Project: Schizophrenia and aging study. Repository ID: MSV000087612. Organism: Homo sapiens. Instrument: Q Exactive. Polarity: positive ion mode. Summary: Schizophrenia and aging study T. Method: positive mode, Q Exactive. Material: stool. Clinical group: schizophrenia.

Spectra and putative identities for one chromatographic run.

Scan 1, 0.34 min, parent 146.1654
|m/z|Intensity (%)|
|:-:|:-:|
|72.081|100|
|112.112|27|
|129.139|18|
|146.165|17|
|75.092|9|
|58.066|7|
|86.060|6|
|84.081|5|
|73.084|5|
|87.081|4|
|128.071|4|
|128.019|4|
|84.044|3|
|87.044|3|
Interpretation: [M+H]+ of spermidine (C7H19N3); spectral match. N(CCCN)CCCCN.
Fragment ions: 146.165: C7H20N3+ (precursor) | 129.139: C7H17N2+ (NH3 lost) | 75.092: C3H11N2+ (C4H9N lost) | 72.081: C4H10N+ (piece *CCCCN) | 58.066: C3H8N+ (C4H12N2 lost)

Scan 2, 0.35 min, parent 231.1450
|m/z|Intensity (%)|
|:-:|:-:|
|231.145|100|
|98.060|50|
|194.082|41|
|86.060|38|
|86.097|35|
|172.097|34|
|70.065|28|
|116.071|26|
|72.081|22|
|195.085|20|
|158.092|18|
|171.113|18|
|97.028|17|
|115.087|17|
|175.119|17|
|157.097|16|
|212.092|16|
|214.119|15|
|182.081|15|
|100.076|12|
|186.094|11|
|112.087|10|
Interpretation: C9H19N4O3+; most likely C9H18N4O3 as [M+H]+. No structure assigned. Likely class: Carboxylic acids and derivatives.
Fragment ions: 231.145: C9H19N4O3+ (precursor) | 214.119: C9H16N3O3+ (NH3 lost) | 175.119: C6H15N4O2+ (C3H4O lost) | 172.097: C8H14NO3+ (CH5N3 lost) | 171.113: C8H15N2O2+ (CH4N2O lost) | 158.092: C6H12N3O2+ (C3H7NO lost) | 157.097: C7H13N2O2+ (C2H6N2O lost) | 116.071: C5H10NO2+ | 115.087: C5H11N2O+ | 112.087: C5H10N3+ | 100.076: C5H10NO+ | 98.060: C5H8NO+ | 97.028: C5H5O2+ | 86.097: C5H12N+ | 86.060: C4H8NO+ | 72.081: C4H10N+ | 70.065: C4H8N+
Possible structures for C9H18N4O3 [M+H]+ (probability): CCC(=O)NC(CCCNC(=N)N)C(=O)O (in silico) 0.08 | CCC(=O)OC(=O)C(N)CCCN=C(N)N 0.04 | none of these 0.88

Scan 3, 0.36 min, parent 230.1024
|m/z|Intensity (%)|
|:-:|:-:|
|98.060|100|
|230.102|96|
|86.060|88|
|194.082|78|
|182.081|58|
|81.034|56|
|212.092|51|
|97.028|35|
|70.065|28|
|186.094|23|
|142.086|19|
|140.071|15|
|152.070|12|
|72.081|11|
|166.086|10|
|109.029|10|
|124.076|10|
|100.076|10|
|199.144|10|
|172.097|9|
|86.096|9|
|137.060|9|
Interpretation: The ion is C10H16NO5+.
Fragment ions: 230.102: C10H16NO5+ (precursor) | 212.092: C10H14NO4+ (H2O lost) | 194.082: C10H12NO3+ (2 H2O lost) | 182.081: C9H12NO3+ (CH4O2 lost) | 172.097: C8H14NO3+ (C2H2O2 lost) | 166.086: C9H12NO2+ (CH2O2 + H2O lost) | 152.070: C8H10NO2+ (C2H6O3 lost) | 142.086: C7H12NO2+ (C3H4O3 lost) | 140.071: C7H10NO2+ (C3H6O3 lost) | 137.060: C8H9O2+ (C2H7NO3 lost) | 124.076: C7H10NO+ | 109.029: C6H5O2+ | 100.076: C5H10NO+ | 98.060: C5H8NO+ | 97.028: C5H5O2+ | 86.096: C5H12N+ | 86.060: C4H8NO+ | 81.034: C5H5O+ | 72.081: C4H10N+ | 70.065: C4H8N+
Possible structures for C10H17NO6 [M+H-H2O]+ (probability): 1-[(2,3,4,5-tetrahydroxyoxan-2-yl)methyl]pyrrolidin-2-one, O=C1CCCN1CC1(O)OCC(O)C(O)C1O 0.21 | O=C1CCCN1CC1(O)OC(CO)C(O)C1O (in silico) 0.08 | none of these 0.71

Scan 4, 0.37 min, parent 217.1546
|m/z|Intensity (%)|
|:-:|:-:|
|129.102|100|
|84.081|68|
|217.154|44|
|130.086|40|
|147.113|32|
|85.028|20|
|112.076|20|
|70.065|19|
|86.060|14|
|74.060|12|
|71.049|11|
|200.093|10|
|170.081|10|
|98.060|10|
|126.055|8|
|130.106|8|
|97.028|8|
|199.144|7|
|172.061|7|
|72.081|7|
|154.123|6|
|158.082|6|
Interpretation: [M+H]+ of C10H20N2O3. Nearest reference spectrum Lys-C4:0, CCCC(=O)NC(CCCCN)C(=O)O; the fit is partial, so an isomer is as likely.
Fragment ions: 217.154: C10H21N2O3+ (precursor) | 199.144: C10H19N2O2+ (H2O lost) | 154.123: C9H16NO+ (CH5NO2 lost) | 147.113: C6H15N2O2+ (C4H6O lost) | 130.086: C6H12NO2+ (C4H9NO lost) | 129.102: C6H13N2O+ (C4H8O2 lost) | 112.076: C6H10NO+ | 84.081: C5H10N+ | 74.060: C3H8NO+ | 72.081: C4H10N+ | 71.049: C4H7O+ | 70.065: C4H8N+

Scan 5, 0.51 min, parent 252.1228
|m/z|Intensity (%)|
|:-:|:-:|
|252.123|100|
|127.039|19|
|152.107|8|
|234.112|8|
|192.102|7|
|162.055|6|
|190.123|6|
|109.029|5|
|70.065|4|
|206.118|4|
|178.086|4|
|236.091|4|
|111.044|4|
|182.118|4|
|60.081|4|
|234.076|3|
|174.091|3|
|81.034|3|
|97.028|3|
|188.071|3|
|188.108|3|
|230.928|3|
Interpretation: The ion is C13H18NO4+.
Fragment ions: 252.123: C13H18NO4+ (precursor) | 236.091: C12H14NO4+ (CH4 lost) | 234.112: C13H16NO3+ (H2O lost) | 206.118: C12H16NO2+ (CH2O2 lost) | 192.102: C11H14NO2+ (C2H4O2 lost) | 190.123: C12H16NO+ (CH2O3 lost) | 188.108: C12H14NO+ (CH2O2 + H2O lost) | 188.071: C11H10NO2+ (C2H8O2 lost) | 182.118: C10H16NO2+ (C3H2O2 lost) | 178.086: C10H12NO2+ (C3H6O2 lost) | 174.091: C11H12NO+ (C2H6O3 lost) | 162.055: C9H8NO2+ (C4H10O2 lost) | 152.107: C9H14NO+ | 127.039: C6H7O3+ | 111.044: C6H7O2+ | 109.029: C6H5O2+ | 97.028: C5H5O2+ | 81.034: C5H5O+ | 70.065: C4H8N+ | 60.081: C3H10N+

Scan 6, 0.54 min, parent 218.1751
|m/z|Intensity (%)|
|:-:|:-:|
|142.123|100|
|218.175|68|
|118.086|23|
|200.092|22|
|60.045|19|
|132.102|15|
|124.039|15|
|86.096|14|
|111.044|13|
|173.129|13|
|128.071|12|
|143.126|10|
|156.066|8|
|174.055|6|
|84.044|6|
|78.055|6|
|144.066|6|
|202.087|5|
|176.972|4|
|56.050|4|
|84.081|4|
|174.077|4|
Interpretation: The ion is C11H24NO3+.
Fragment ions: 218.175: C11H24NO3+ (precursor) | 142.123: C8H16NO+ (C3H8O2 lost) | 132.102: C6H14NO2+ (C5H10O lost) | 118.086: C5H12NO2+ | 111.044: C6H7O2+ | 86.096: C5H12N+ | 84.081: C5H10N+ | 84.044: C4H6NO+ | 78.055: C2H8NO2+ | 60.045: C2H6NO+ | 56.050: C3H6N+

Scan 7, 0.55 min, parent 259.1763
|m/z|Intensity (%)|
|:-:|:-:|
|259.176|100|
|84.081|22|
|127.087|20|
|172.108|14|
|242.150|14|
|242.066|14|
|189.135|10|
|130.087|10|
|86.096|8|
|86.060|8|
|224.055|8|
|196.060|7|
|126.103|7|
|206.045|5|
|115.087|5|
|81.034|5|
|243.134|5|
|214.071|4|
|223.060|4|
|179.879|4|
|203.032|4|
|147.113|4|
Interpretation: The ion is C11H23N4O3+. Likely class: Carboxylic acids and derivatives.
Fragment ions: 259.176: C11H23N4O3+ (precursor) | 242.150: C11H20N3O3+ (NH3 lost) | 189.135: C7H17N4O2+ (C4H6O lost) | 172.108: C7H14N3O2+ (C4H9NO lost) | 147.113: C6H15N2O2+ | 130.087: C6H12NO2+ | 127.087: C6H11N2O+ | 126.103: C6H12N3+ | 115.087: C5H11N2O+ | 86.096: C5H12N+ | 86.060: C4H8NO+ | 84.081: C5H10N+ | 81.034: C5H5O+

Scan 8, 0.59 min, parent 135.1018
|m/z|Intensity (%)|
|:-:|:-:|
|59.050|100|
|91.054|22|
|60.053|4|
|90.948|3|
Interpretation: C6H15O3+; most likely C6H14O3 as [M+H]+. No structure assigned. Likely class: Organooxygen compounds.
Fragment ions: 59.050: C3H7O+ (C3H8O2 lost)
Possible structures for C6H14O3 [M+H]+ (probability): Diglyme, COCCOCCOC 0.44 | poly(propylene glycol) macromolecule, CC(O)COC(C)CO 0.04 | none of these 0.52

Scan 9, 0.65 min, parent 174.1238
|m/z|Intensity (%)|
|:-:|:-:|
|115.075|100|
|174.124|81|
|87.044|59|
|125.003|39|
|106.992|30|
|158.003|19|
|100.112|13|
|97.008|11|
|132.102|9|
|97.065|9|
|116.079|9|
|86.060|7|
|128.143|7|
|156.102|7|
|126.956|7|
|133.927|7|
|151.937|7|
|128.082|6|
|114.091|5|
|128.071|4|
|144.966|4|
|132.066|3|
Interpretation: C7H16N3O2+; most likely C7H15N3O2 as [M+H]+. No structure assigned.
Fragment ions: 174.124: C7H16N3O2+ (precursor) | 132.102: C6H14NO2+ (CH2N2 lost) | 128.082: C5H10N3O+ (C2H6O lost) | 128.071: C6H10NO2+ (CH6N2 lost) | 115.075: C6H11O2+ (CH5N3 lost) | 114.091: C6H12NO+ (CH4N2O lost) | 100.112: C6H14N+ (CH2N2O2 lost) | 97.065: C6H9O+ (CH7N3O lost) | 87.044: C4H7O2+ (C3H9N3 lost) | 86.060: C4H8NO+ (C3H8N2O lost)

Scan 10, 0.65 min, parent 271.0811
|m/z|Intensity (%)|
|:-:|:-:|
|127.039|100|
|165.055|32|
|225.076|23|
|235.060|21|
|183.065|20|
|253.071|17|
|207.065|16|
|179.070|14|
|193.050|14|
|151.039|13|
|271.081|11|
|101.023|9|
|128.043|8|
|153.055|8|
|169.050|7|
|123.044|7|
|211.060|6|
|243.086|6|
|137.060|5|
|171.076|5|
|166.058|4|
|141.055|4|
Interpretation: The ion is C12H15O7+.
Fragment ions: 271.081: C12H15O7+ (precursor) | 253.071: C12H13O6+ (H2O lost) | 243.086: C11H15O6+ (CO lost) | 235.060: C12H11O5+ (2 H2O lost) | 225.076: C11H13O5+ (CH2O2 lost) | 211.060: C10H11O5+ (C2H4O2 lost) | 207.065: C11H11O4+ (CH2O2 + H2O lost) | 193.050: C10H9O4+ (C2H6O3 lost) | 183.065: C9H11O4+ (C3H4O3 lost) | 179.070: C10H11O3+ (C2H4O4 lost) | 169.050: C8H9O4+ | 165.055: C9H9O3+ | 153.055: C8H9O3+ | 151.039: C8H7O3+ | 141.055: C7H9O3+ | 137.060: C8H9O2+ | 127.039: C6H7O3+ | 123.044: C7H7O2+ | 101.023: C4H5O3+

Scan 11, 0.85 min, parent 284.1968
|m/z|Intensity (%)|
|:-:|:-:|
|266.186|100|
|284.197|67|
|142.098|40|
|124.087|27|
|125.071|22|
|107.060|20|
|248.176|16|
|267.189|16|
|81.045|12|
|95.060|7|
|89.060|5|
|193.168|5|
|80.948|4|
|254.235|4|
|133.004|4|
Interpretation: C14H26N3O3+; most likely C14H25N3O3 as [M+H]+. No structure assigned.
Fragment ions: 284.197: C14H26N3O3+ (precursor) | 266.186: C14H24N3O2+ (H2O lost) | 248.176: C14H22N3O+ (2 H2O lost) | 142.098: C6H12N3O+ | 125.071: C6H9N2O+ | 124.087: C6H10N3+ | 107.060: C6H7N2+ | 95.060: C5H7N2+ | 81.045: C4H5N2+
Possible structures for C14H25N3O3 [M+H]+ (probability): CCCCCC(O)CC(=O)NC(CO)Cc1cnc[nH]1 (in silico) 0.07 | CCC(O)CCCCC(=O)NC(CO)Cc1cnc[nH]1 (in silico) 0.03 | O=C(CCCCCCCO)NC(CO)Cc1cnc[nH]1 (in silico) 0.03 | none of these 0.87

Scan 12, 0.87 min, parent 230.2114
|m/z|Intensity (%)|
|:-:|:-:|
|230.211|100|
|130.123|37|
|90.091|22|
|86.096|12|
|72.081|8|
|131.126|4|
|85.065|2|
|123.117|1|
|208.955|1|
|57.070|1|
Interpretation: Level 3: related to the [M+H]+ ion of 4-Hydroxy-1-(2-hydroxyethyl)-2,2,6,6-tetramethylpiperidine, CC1(C)CC(O)CC(C)(C)N1CCO, with +C2H4 (+28.0313 Da). So [M+H]+ of C13H27NO2. Treat the relationship as a lead only.
Fragment ions: 230.211: C13H28NO2+ (precursor) | 130.123: C7H16NO+ | 123.117: C9H15+ | 90.091: C4H12NO+ | 86.096: C5H12N+ | 85.065: C5H9O+ | 72.081: C4H10N+ | 57.070: C4H9+

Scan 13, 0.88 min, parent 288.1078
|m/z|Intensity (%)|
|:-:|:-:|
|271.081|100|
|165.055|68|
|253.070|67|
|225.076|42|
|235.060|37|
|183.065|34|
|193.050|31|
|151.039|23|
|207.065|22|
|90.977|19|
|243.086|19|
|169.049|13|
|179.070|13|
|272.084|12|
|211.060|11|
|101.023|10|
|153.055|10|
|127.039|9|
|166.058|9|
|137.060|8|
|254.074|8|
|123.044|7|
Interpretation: C12H18NO7+; most likely C12H14O7 as [M+NH4]+. No structure assigned.
Fragment ions: 271.081: C12H15O7+ (NH3 lost) | 253.070: C12H13O6+ (H2O + NH3 lost) | 243.086: C11H15O6+ (CH3NO lost) | 235.060: C12H11O5+ (2 H2O + NH3 lost) | 225.076: C11H13O5+ (CH5NO2 lost) | 211.060: C10H11O5+ (C2H7NO2 lost) | 207.065: C11H11O4+ (CH7NO3 lost) | 193.050: C10H9O4+ (C2H9NO3 lost) | 183.065: C9H11O4+ | 179.070: C10H11O3+ | 169.049: C8H9O4+ | 165.055: C9H9O3+ | 153.055: C8H9O3+ | 151.039: C8H7O3+ | 137.060: C8H9O2+ | 127.039: C6H7O3+ | 123.044: C7H7O2+ | 101.023: C4H5O3+

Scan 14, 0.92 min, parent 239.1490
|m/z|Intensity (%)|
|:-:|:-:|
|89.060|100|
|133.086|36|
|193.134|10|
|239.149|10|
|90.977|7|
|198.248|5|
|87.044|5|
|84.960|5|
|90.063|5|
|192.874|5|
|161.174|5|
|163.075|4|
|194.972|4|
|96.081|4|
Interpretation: The ion is C10H23O6+. Likely class: Organooxygen compounds. Possibly formed in the source.
Fragment ions: 239.149: C10H23O6+ (precursor) | 133.086: C6H13O3+ | 89.060: C4H9O2+ | 87.044: C4H7O2+

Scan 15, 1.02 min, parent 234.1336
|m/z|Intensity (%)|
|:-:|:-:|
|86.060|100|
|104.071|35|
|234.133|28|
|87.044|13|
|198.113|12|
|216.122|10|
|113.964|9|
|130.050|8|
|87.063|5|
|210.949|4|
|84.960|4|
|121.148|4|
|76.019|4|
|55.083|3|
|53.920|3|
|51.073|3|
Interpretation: Formula C10H19NO5, ion [M+H]+. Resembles Hopantenic acid (O=C(NCCCC(=O)O)C(O)C(C)(C)CO) but not peak for peak; possibly an isomer.
Fragment ions: 234.133: C10H20NO5+ (precursor) | 216.122: C10H18NO4+ (H2O lost) | 198.113: C10H16NO3+ (2 H2O lost) | 130.050: C5H8NO3+ | 104.071: C4H10NO2+ | 87.044: C4H7O2+ | 86.060: C4H8NO+

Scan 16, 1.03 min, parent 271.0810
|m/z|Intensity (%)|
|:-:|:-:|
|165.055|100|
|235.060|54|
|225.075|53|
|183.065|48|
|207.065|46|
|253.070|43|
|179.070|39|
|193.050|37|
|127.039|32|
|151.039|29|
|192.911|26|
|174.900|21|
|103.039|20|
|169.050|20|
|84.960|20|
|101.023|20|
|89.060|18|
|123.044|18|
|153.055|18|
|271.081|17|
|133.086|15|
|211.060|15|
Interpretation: C12H15O7+; most likely C12H14O7 as [M+H]+. No structure assigned.
Fragment ions: 271.081: C12H15O7+ (precursor) | 253.070: C12H13O6+ (H2O lost) | 235.060: C12H11O5+ (2 H2O lost) | 225.075: C11H13O5+ (CH2O2 lost) | 211.060: C10H11O5+ (C2H4O2 lost) | 207.065: C11H11O4+ (CH2O2 + H2O lost) | 193.050: C10H9O4+ (C2H6O3 lost) | 183.065: C9H11O4+ (C3H4O3 lost) | 179.070: C10H11O3+ (C2H4O4 lost) | 169.050: C8H9O4+ | 165.055: C9H9O3+ | 153.055: C8H9O3+ | 151.039: C8H7O3+ | 127.039: C6H7O3+ | 123.044: C7H7O2+ | 103.039: C4H7O3+ | 101.023: C4H5O3+ | 89.060: C4H9O2+

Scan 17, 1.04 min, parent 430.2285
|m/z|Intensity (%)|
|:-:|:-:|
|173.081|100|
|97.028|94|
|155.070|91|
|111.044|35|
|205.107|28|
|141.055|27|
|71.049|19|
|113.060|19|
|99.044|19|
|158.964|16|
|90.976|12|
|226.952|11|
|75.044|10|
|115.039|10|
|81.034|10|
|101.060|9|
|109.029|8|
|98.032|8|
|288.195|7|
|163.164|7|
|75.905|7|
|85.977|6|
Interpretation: C17H36NO11+; most likely C17H32O11 as [M+NH4]+. No structure assigned.
Fragment ions: 205.107: C9H17O5+ | 173.081: C8H13O4+ | 155.070: C8H11O3+ | 141.055: C7H9O3+ | 115.039: C5H7O3+ | 113.060: C6H9O2+ | 111.044: C6H7O2+ | 109.029: C6H5O2+ | 101.060: C5H9O2+ | 99.044: C5H7O2+ | 97.028: C5H5O2+ | 81.034: C5H5O+ | 75.044: C3H7O2+ | 71.049: C4H7O+

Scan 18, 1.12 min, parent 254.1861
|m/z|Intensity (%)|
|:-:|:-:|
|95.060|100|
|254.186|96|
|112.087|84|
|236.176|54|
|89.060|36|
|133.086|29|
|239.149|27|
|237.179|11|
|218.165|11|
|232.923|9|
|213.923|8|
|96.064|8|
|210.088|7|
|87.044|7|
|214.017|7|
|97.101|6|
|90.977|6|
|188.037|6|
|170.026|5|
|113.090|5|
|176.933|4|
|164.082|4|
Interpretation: C13H24N3O2+; most likely C13H23N3O2 as [M+H]+. No structure assigned.
Fragment ions: 254.186: C13H24N3O2+ (precursor) | 236.176: C13H22N3O+ (H2O lost) | 218.165: C13H20N3+ (2 H2O lost) | 112.087: C5H10N3+ | 97.101: C7H13+ | 95.060: C5H7N2+ | 87.044: C4H7O2+

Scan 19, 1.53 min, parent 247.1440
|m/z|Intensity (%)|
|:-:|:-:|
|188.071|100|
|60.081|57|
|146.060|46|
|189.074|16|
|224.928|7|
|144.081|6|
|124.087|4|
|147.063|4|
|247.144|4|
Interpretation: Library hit: Hypaphorine; C14H18N2O2; [M+H]+; c12ccccc1[nH]cc2CC(C(=O)[O-])[N+](C)(C)C.
Fragment ions: 247.144: C14H19N2O2+ (precursor) | 188.071: C11H10NO2+ (C3H9N lost) | 146.060: C9H8NO+ | 144.081: C10H10N+ | 60.081: C3H10N+ protonated trimethylamine

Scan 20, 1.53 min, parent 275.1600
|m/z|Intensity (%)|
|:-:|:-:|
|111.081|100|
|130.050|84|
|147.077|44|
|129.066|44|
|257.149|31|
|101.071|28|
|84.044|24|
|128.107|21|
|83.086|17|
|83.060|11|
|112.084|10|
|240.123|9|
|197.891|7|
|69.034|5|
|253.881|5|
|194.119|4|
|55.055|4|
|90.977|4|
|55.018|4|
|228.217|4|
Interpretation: C12H23N2O5+; most likely C12H22N2O5 as [M+H]+. No structure assigned.
Fragment ions: 257.149: C12H21N2O4+ (H2O lost) | 240.123: C12H18NO4+ (H2O + NH3 lost) | 147.077: C5H11N2O3+ | 130.050: C5H8NO3+ | 129.066: C5H9N2O2+ | 128.107: C7H14NO+ | 111.081: C7H11O+ | 101.071: C4H9N2O+ | 84.044: C4H6NO+ | 83.086: C6H11+ | 83.060: C4H7N2+ | 69.034: C4H5O+ | 55.055: C4H7+
Possible structures for C12H22N2O5 [M+H]+ (probability): N(2)-(3-hydroxy-3-methylhexanoyl)-glutamine, CCCC(C)(O)CC(=O)NC(CCC(N)=O)C(=O)O 0.30 | 5-amino-2-(3-hydroxyheptanoylamino)-5-oxopentanoic acid, CCCCC(O)CC(=O)NC(CCC(N)=O)C(=O)O (in silico) 0.03 | none of these 0.67
